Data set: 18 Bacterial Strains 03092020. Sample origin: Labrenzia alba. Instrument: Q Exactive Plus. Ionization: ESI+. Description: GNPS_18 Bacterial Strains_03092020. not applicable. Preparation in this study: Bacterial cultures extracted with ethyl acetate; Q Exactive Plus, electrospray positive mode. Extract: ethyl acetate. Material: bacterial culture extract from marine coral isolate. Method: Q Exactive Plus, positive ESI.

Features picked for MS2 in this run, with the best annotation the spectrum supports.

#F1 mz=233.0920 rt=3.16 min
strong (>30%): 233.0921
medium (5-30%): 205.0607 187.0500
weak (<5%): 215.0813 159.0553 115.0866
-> Best structure, with high confidence: nalidixic acid, CCn1cc(C(=O)O)c(=O)c2ccc(C)nc21 (C12H12N2O3, [M+H]+). (p = 0.93).
Possible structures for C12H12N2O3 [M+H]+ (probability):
nalidixic acid, CCn1cc(C(=O)O)c(=O)c2ccc(C)nc21 (0.93)
other (0.07)
Peaks:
233.0921 = precursor
215.0813 = C12H11N2O2+
205.0607 = C10H9N2O3+
187.0500 = C10H7N2O2+
159.0553 = C9H7N2O+

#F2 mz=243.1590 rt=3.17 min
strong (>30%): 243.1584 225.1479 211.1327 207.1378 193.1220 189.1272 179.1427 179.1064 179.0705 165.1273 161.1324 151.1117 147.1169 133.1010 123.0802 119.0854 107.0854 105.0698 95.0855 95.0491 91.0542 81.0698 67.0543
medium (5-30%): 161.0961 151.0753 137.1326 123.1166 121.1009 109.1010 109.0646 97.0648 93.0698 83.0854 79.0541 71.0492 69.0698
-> Ion formula C13H23O4+; adduct and structure open. (p = 1.00).
Peaks:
243.1584 = precursor
225.1479 = C13H21O3+
211.1327 = C12H19O3+
207.1378 = C13H19O2+
193.1220 = C12H17O2+
189.1272 = C13H17O+
179.1427 = C12H19O+
179.1064 = C11H15O2+
165.1273 = C11H17O+
161.1324 = C12H17+
161.0961 = C11H13O+
151.1117 = C10H15O+
147.1169 = C11H15+
137.1326 = C10H17+
133.1010 = C10H13+
123.1166 = C9H15+
123.0802 = C8H11O+
119.0854 = C9H11+
109.1010 = C8H13+
109.0646 = C7H9O+
107.0854 = C8H11+
105.0698 = C8H9+
97.0648 = C6H9O+
95.0855 = C7H11+
95.0491 = C6H7O+
93.0698 = C7H9+
91.0542 = C7H7+
83.0854 = C6H11+
81.0698 = C6H9+
79.0541 = C6H7+
71.0492 = C4H7O+
69.0698 = C5H9+
67.0543 = C5H7+

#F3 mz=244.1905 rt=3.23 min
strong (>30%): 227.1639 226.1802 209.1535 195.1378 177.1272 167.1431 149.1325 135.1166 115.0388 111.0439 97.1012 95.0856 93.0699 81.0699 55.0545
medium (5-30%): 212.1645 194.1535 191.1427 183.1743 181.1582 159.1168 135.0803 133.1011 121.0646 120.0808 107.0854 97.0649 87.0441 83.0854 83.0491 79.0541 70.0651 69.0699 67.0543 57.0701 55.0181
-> Best ion formula, uncertain: C13H26NO3+. (p = 0.53).
Peaks:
227.1639 = C13H23O3+
226.1802 = C13H24NO2+
212.1645 = C12H22NO2+
209.1535 = C13H21O2+
195.1378 = C12H19O2+
194.1535 = C12H20NO+
191.1427 = C13H19O+
183.1743 = C12H23O+
181.1582 = C12H21O+
177.1272 = C12H17O+
167.1431 = C11H19O+
159.1168 = C12H15+
149.1325 = C11H17+
135.1166 = C10H15+
133.1011 = C10H13+
121.0646 = C8H9O+
120.0808 = C8H10N+
115.0388 = C5H7O3+
111.0439 = C6H7O2+
107.0854 = C8H11+
97.1012 = C7H13+
97.0649 = C6H9O+
95.0856 = C7H11+
93.0699 = C7H9+
87.0441 = C4H7O2+
83.0854 = C6H11+
83.0491 = C5H7O+
81.0699 = C6H9+
79.0541 = C6H7+
70.0651 = C4H8N+
69.0699 = C5H9+
67.0543 = C5H7+
57.0701 = C4H9+
55.0545 = C4H7+
55.0181 = C3H3O+

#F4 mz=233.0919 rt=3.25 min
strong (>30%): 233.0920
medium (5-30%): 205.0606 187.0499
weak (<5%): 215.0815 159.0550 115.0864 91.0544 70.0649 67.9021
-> Best structure, with high confidence: nalidixic acid, CCn1cc(C(=O)O)c(=O)c2ccc(C)nc21 (C12H12N2O3, [M+H]+). Likely class: Diazanaphthalenes. (p = 0.93).
Possible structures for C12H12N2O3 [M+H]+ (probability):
nalidixic acid, CCn1cc(C(=O)O)c(=O)c2ccc(C)nc21 (0.93)
other (0.07)
Peaks:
233.0920 = precursor
215.0815 = C12H11N2O2+
205.0606 = C10H9N2O3+
187.0499 = C10H7N2O2+
159.0550 = C9H7N2O+
91.0544 = C7H7+

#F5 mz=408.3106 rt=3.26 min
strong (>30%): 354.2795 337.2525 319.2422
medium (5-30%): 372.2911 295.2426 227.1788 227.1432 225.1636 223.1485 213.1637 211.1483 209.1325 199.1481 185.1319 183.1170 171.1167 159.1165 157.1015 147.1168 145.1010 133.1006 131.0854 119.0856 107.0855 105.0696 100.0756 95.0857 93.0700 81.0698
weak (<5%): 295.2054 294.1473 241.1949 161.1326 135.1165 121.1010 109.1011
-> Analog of glycocholic acid (CC(CCC(=O)NCC(=O)O)C1CCC2C3C(O)CC4CC(O)CCC4(C)C3CC(O)C12C); mass difference -58.0055, -C2H2O2. 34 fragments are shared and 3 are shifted. That gives C24H41NO4 ([M+H]+). Treat the relationship as a lead only.
Peaks:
372.2911 = C24H38NO2+
354.2795 = C24H36NO+
337.2525 = C24H33O+
319.2422 = C24H31+
295.2426 = C22H31+
295.2054 = C21H27O+
223.1485 = C17H19+
213.1637 = C16H21+
211.1483 = C16H19+
209.1325 = C16H17+
199.1481 = C15H19+
185.1319 = C14H17+
183.1170 = C14H15+
171.1167 = C13H15+
161.1326 = C12H17+
159.1165 = C12H15+
157.1015 = C12H13+
147.1168 = C11H15+
145.1010 = C11H13+
135.1165 = C10H15+
133.1006 = C10H13+
131.0854 = C10H11+
119.0856 = C9H11+
107.0855 = C8H11+
100.0756 = C5H10NO+
81.0698 = C6H9+

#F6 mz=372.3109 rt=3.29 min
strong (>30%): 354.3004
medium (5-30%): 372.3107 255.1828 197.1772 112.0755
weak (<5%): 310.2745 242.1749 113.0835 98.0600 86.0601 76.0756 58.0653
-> Ion formula C21H42NO4+; adduct and structure open. (p = 0.97).
Peaks:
372.3107 = precursor
354.3004 = C21H40NO3+
112.0755 = C6H10NO+
58.0653 = C3H8N+

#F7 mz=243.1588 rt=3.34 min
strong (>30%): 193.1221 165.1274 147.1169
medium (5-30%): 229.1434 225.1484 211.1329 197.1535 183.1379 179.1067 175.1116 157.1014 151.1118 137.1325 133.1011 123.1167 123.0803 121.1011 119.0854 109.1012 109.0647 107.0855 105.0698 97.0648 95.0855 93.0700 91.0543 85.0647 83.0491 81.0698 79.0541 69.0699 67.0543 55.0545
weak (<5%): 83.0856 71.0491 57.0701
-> Ion formula C13H23O4+; adduct and structure open. (p = 1.00).
Peaks:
229.1434 = C12H21O4+
225.1484 = C13H21O3+
211.1329 = C12H19O3+
197.1535 = C12H21O2+
193.1221 = C12H17O2+
183.1379 = C11H19O2+
179.1067 = C11H15O2+
175.1116 = C12H15O+
165.1274 = C11H17O+
157.1014 = C12H13+
151.1118 = C10H15O+
147.1169 = C11H15+
137.1325 = C10H17+
133.1011 = C10H13+
123.1167 = C9H15+
123.0803 = C8H11O+
119.0854 = C9H11+
109.1012 = C8H13+
109.0647 = C7H9O+
107.0855 = C8H11+
105.0698 = C8H9+
97.0648 = C6H9O+
95.0855 = C7H11+
93.0700 = C7H9+
91.0543 = C7H7+
85.0647 = C5H9O+
83.0856 = C6H11+
83.0491 = C5H7O+
81.0698 = C6H9+
79.0541 = C6H7+
71.0491 = C4H7O+
69.0699 = C5H9+
67.0543 = C5H7+
57.0701 = C4H9+
55.0545 = C4H7+

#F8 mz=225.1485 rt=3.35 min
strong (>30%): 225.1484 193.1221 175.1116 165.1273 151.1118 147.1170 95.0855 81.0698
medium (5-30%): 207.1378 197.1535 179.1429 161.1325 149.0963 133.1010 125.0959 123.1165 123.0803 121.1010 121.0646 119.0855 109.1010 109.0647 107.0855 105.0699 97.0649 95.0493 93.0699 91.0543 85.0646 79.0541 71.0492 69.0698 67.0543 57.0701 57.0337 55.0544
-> Ion formula C13H21O3+; adduct and structure open. (p = 1.00).
Peaks:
225.1484 = precursor
207.1378 = C13H19O2+
197.1535 = C12H21O2+
193.1221 = C12H17O2+
179.1429 = C12H19O+
175.1116 = C12H15O+
165.1273 = C11H17O+
161.1325 = C12H17+
151.1118 = C10H15O+
149.0963 = C10H13O+
147.1170 = C11H15+
133.1010 = C10H13+
125.0959 = C8H13O+
123.1165 = C9H15+
123.0803 = C8H11O+
121.0646 = C8H9O+
119.0855 = C9H11+
109.1010 = C8H13+
109.0647 = C7H9O+
107.0855 = C8H11+
105.0699 = C8H9+
97.0649 = C6H9O+
95.0855 = C7H11+
95.0493 = C6H7O+
93.0699 = C7H9+
91.0543 = C7H7+
85.0646 = C5H9O+
81.0698 = C6H9+
79.0541 = C6H7+
71.0492 = C4H7O+
69.0698 = C5H9+
67.0543 = C5H7+
57.0701 = C4H9+
57.0337 = C3H5O+
55.0544 = C4H7+

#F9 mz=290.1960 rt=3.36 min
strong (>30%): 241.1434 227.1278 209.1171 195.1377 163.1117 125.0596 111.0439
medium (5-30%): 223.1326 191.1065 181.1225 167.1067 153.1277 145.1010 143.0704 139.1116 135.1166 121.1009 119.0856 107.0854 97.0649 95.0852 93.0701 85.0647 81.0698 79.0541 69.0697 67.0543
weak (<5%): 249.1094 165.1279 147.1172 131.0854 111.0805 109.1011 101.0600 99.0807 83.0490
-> C14H28NO5+; most likely C14H24O5 as [M+NH4]+. No structure assigned. (p = 0.97).
Possible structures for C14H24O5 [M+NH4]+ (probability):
dimethyl 6-oxododecanedioate, COC(=O)CCCCCC(=O)CCCCC(=O)OC (0.10)
other (0.90)
Peaks:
241.1434 = C13H21O4+
227.1278 = C12H19O4+
223.1326 = C13H19O3+
209.1171 = C12H17O3+
195.1377 = C12H19O2+
191.1065 = C12H15O2+
181.1225 = C11H17O2+
165.1279 = C11H17O+
163.1117 = C11H15O+
153.1277 = C10H17O+
147.1172 = C11H15+
145.1010 = C11H13+
143.0704 = C7H11O3+
139.1116 = C9H15O+
135.1166 = C10H15+
131.0854 = C10H11+
125.0596 = C7H9O2+
119.0856 = C9H11+
111.0439 = C6H7O2+
107.0854 = C8H11+
97.0649 = C6H9O+
95.0852 = C7H11+
93.0701 = C7H9+
85.0647 = C5H9O+
83.0490 = C5H7O+
81.0698 = C6H9+
79.0541 = C6H7+
69.0697 = C5H9+
67.0543 = C5H7+

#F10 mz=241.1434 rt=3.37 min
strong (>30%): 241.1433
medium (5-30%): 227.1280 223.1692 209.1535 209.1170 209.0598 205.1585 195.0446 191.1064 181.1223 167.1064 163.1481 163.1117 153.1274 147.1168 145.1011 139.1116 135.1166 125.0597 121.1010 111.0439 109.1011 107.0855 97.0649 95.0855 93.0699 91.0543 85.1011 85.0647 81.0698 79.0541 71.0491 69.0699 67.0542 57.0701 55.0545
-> Ion formula C13H21O4+; adduct and structure open. (p = 0.99).
Peaks:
241.1433 = precursor
227.1280 = C12H19O4+
209.1170 = C12H17O3+
191.1064 = C12H15O2+
181.1223 = C11H17O2+
167.1064 = C10H15O2+
163.1481 = C12H19+
163.1117 = C11H15O+
153.1274 = C10H17O+
147.1168 = C11H15+
145.1011 = C11H13+
139.1116 = C9H15O+
135.1166 = C10H15+
125.0597 = C7H9O2+
111.0439 = C6H7O2+
109.1011 = C8H13+
107.0855 = C8H11+
97.0649 = C6H9O+
95.0855 = C7H11+
93.0699 = C7H9+
91.0543 = C7H7+
85.1011 = C6H13+
85.0647 = C5H9O+
81.0698 = C6H9+
79.0541 = C6H7+
71.0491 = C4H7O+
69.0699 = C5H9+
67.0542 = C5H7+
57.0701 = C4H9+
55.0545 = C4H7+

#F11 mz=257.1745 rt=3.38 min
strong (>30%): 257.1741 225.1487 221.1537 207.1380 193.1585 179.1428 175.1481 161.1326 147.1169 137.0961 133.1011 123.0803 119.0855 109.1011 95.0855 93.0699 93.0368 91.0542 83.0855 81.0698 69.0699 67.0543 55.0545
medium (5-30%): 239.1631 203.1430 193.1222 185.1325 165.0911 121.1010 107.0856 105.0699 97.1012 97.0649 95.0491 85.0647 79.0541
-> Ion formula C14H25O4+; adduct and structure open. (p = 1.00).
Peaks:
257.1741 = precursor
239.1631 = C14H23O3+
225.1487 = C13H21O3+
221.1537 = C14H21O2+
207.1380 = C13H19O2+
203.1430 = C14H19O+
193.1585 = C13H21O+
193.1222 = C12H17O2+
185.1325 = C14H17+
179.1428 = C12H19O+
175.1481 = C13H19+
161.1326 = C12H17+
147.1169 = C11H15+
137.0961 = C9H13O+
133.1011 = C10H13+
123.0803 = C8H11O+
119.0855 = C9H11+
109.1011 = C8H13+
107.0856 = C8H11+
105.0699 = C8H9+
97.1012 = C7H13+
97.0649 = C6H9O+
95.0855 = C7H11+
95.0491 = C6H7O+
93.0699 = C7H9+
91.0542 = C7H7+
85.0647 = C5H9O+
83.0855 = C6H11+
81.0698 = C6H9+
79.0541 = C6H7+
69.0699 = C5H9+
67.0543 = C5H7+
55.0545 = C4H7+

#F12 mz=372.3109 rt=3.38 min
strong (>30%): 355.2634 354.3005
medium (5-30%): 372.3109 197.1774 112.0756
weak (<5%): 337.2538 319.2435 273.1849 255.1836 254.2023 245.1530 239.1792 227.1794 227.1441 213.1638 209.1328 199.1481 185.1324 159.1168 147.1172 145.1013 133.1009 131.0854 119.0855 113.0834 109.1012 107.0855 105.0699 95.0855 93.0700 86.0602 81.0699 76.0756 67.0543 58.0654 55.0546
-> Ion formula C21H42NO4+; adduct and structure open. (p = 0.97).
Peaks:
372.3109 = precursor
354.3005 = C21H40NO3+
145.1013 = C11H13+
112.0756 = C6H10NO+
81.0699 = C6H9+

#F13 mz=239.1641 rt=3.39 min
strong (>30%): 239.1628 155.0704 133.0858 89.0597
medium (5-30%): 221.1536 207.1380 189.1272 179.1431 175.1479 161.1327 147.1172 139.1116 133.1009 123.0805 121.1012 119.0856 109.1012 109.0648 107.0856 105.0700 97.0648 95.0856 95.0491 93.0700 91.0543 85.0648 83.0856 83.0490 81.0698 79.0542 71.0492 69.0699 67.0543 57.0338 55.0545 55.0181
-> Ion formula C14H23O3+; adduct and structure open. (p = 0.99).
Peaks:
239.1628 = precursor
221.1536 = C14H21O2+
207.1380 = C13H19O2+
189.1272 = C13H17O+
179.1431 = C12H19O+
175.1479 = C13H19+
161.1327 = C12H17+
155.0704 = C8H11O3+
147.1172 = C11H15+
139.1116 = C9H15O+
133.1009 = C10H13+
123.0805 = C8H11O+
119.0856 = C9H11+
109.1012 = C8H13+
109.0648 = C7H9O+
107.0856 = C8H11+
105.0700 = C8H9+
97.0648 = C6H9O+
95.0856 = C7H11+
95.0491 = C6H7O+
93.0700 = C7H9+
91.0543 = C7H7+
85.0648 = C5H9O+
83.0856 = C6H11+
83.0490 = C5H7O+
81.0698 = C6H9+
79.0542 = C6H7+
71.0492 = C4H7O+
69.0699 = C5H9+
67.0543 = C5H7+
57.0338 = C3H5O+
55.0545 = C4H7+
55.0181 = C3H3O+

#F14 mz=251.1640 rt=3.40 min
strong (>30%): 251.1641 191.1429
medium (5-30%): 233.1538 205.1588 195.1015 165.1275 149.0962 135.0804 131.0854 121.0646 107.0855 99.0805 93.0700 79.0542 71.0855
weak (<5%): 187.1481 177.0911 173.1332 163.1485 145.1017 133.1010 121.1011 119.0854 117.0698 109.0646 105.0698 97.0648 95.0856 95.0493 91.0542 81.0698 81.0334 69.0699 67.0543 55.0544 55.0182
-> Ion formula C15H23O3+; adduct and structure open. (p = 1.00).
Peaks:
251.1641 = precursor
233.1538 = C15H21O2+
205.1588 = C14H21O+
195.1015 = C11H15O3+
191.1429 = C13H19O+
187.1481 = C14H19+
165.1275 = C11H17O+
149.0962 = C10H13O+
135.0804 = C9H11O+
131.0854 = C10H11+
121.0646 = C8H9O+
109.0646 = C7H9O+
107.0855 = C8H11+
99.0805 = C6H11O+
95.0856 = C7H11+
93.0700 = C7H9+
91.0542 = C7H7+
81.0698 = C6H9+
79.0542 = C6H7+
71.0855 = C5H11+

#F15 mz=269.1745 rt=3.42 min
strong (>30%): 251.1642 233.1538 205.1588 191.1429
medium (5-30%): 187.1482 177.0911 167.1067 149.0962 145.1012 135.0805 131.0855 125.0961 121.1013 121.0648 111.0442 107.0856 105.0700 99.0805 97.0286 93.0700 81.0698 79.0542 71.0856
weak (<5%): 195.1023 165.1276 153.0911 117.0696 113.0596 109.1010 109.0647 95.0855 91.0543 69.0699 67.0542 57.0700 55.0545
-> Ion formula C15H25O4+; adduct and structure open. (p = 1.00).
Peaks:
251.1642 = C15H23O3+
233.1538 = C15H21O2+
205.1588 = C14H21O+
191.1429 = C13H19O+
187.1482 = C14H19+
167.1067 = C10H15O2+
149.0962 = C10H13O+
145.1012 = C11H13+
135.0805 = C9H11O+
131.0855 = C10H11+
125.0961 = C8H13O+
121.0648 = C8H9O+
111.0442 = C6H7O2+
107.0856 = C8H11+
105.0700 = C8H9+
99.0805 = C6H11O+
97.0286 = C5H5O2+
95.0855 = C7H11+
93.0700 = C7H9+
91.0543 = C7H7+
81.0698 = C6H9+
79.0542 = C6H7+
71.0856 = C5H11+
55.0545 = C4H7+

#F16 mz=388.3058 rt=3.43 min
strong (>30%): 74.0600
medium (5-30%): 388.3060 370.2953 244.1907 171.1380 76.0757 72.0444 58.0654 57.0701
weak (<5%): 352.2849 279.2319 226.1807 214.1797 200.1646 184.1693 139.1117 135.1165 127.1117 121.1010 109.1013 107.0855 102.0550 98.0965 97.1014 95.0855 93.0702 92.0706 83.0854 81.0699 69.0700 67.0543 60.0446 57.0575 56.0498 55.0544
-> C21H42NO5+; most likely C21H41NO5 as [M+H]+. No structure assigned. (p = 0.83).
Peaks:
388.3060 = precursor
370.2953 = C21H40NO4+
244.1907 = C13H26NO3+
171.1380 = C10H19O2+
127.1117 = C8H15O+
76.0757 = C3H10NO+
74.0600 = C3H8NO+
72.0444 = C3H6NO+
58.0654 = C3H8N+
57.0701 = C4H9+

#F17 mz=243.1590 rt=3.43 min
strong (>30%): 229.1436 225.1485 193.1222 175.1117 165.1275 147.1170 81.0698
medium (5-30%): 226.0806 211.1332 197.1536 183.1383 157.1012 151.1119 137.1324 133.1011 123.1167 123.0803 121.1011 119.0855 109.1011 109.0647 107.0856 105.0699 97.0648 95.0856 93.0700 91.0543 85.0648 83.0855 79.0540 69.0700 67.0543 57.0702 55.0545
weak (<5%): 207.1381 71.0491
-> Ion formula C13H23O4+; adduct and structure open. (p = 1.00).
Peaks:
229.1436 = C12H21O4+
225.1485 = C13H21O3+
211.1332 = C12H19O3+
207.1381 = C13H19O2+
197.1536 = C12H21O2+
193.1222 = C12H17O2+
183.1383 = C11H19O2+
175.1117 = C12H15O+
165.1275 = C11H17O+
157.1012 = C12H13+
151.1119 = C10H15O+
147.1170 = C11H15+
137.1324 = C10H17+
133.1011 = C10H13+
123.1167 = C9H15+
123.0803 = C8H11O+
119.0855 = C9H11+
109.1011 = C8H13+
109.0647 = C7H9O+
107.0856 = C8H11+
105.0699 = C8H9+
97.0648 = C6H9O+
95.0856 = C7H11+
93.0700 = C7H9+
91.0543 = C7H7+
85.0648 = C5H9O+
83.0855 = C6H11+
81.0698 = C6H9+
79.0540 = C6H7+
71.0491 = C4H7O+
69.0700 = C5H9+
67.0543 = C5H7+
57.0702 = C4H9+
55.0545 = C4H7+

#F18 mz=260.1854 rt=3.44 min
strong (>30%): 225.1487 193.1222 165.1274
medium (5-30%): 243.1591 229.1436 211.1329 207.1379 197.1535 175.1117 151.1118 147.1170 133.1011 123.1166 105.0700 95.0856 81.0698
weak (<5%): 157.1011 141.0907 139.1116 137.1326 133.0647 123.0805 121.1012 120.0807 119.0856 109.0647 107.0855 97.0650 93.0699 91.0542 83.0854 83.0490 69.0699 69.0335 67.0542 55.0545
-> Ion formula C13H26NO4+; adduct and structure open. (p = 1.00).
Peaks:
243.1591 = C13H23O4+
229.1436 = C12H21O4+
225.1487 = C13H21O3+
211.1329 = C12H19O3+
207.1379 = C13H19O2+
197.1535 = C12H21O2+
193.1222 = C12H17O2+
175.1117 = C12H15O+
165.1274 = C11H17O+
151.1118 = C10H15O+
147.1170 = C11H15+
133.1011 = C10H13+
123.1166 = C9H15+
119.0856 = C9H11+
107.0855 = C8H11+
105.0700 = C8H9+
95.0856 = C7H11+
81.0698 = C6H9+
